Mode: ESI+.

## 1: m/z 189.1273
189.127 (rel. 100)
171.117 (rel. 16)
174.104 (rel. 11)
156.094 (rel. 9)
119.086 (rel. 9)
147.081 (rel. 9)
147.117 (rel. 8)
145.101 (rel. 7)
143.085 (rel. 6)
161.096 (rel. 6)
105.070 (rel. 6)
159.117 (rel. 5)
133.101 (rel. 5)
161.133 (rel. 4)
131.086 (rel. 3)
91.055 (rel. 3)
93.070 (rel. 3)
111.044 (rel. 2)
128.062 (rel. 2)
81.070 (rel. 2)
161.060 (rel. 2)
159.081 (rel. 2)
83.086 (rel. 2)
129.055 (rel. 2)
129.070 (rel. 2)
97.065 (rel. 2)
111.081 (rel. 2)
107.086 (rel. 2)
Peaks explained: 171.117 C13H15+, 147.117 C11H15+, 147.081 C10H11O+, 119.086 C9H11+. Composition C13H17O+; not identified further. tR 14.0 min.

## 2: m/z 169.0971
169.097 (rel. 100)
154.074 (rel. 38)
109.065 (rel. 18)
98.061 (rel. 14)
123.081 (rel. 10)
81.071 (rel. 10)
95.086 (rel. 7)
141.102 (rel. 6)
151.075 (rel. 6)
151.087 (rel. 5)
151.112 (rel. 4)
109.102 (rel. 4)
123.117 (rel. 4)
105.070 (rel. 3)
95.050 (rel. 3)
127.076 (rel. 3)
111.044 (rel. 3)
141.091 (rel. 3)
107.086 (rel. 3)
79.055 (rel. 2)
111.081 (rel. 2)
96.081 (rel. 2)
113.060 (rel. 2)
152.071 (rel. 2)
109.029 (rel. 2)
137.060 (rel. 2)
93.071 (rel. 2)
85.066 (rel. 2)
Main product ions: 109.065 C7H9O+, 98.061 C5H8NO+, 95.086 C7H11+, 81.071 C6H9+. C8H13N2O2+; most likely C8H12N2O2 as [M+H]+. No structure assigned. tR 14.0 min.

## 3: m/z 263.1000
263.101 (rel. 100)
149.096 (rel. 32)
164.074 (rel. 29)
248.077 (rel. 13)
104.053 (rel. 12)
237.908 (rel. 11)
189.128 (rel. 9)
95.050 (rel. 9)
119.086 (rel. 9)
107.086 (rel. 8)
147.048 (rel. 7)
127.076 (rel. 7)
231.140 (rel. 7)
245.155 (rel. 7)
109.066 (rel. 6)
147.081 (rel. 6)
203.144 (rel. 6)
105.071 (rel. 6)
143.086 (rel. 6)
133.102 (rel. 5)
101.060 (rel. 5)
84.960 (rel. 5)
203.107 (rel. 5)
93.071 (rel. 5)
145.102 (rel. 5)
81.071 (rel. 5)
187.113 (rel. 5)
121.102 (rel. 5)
C11H16N2NaO4+; most likely C11H16N2O4 as [M+Na]+. No structure assigned. Another ion of the same compound would help confirm this. tR 13.9 min.

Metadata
Species named by the depositors: Lingulodinium
Mass spectrometer: Q Exactive
This injection: setting: coastal pier, red tide bloom; material: seawater dissolved organic matter (PPL extracted); method: positive mode
Study: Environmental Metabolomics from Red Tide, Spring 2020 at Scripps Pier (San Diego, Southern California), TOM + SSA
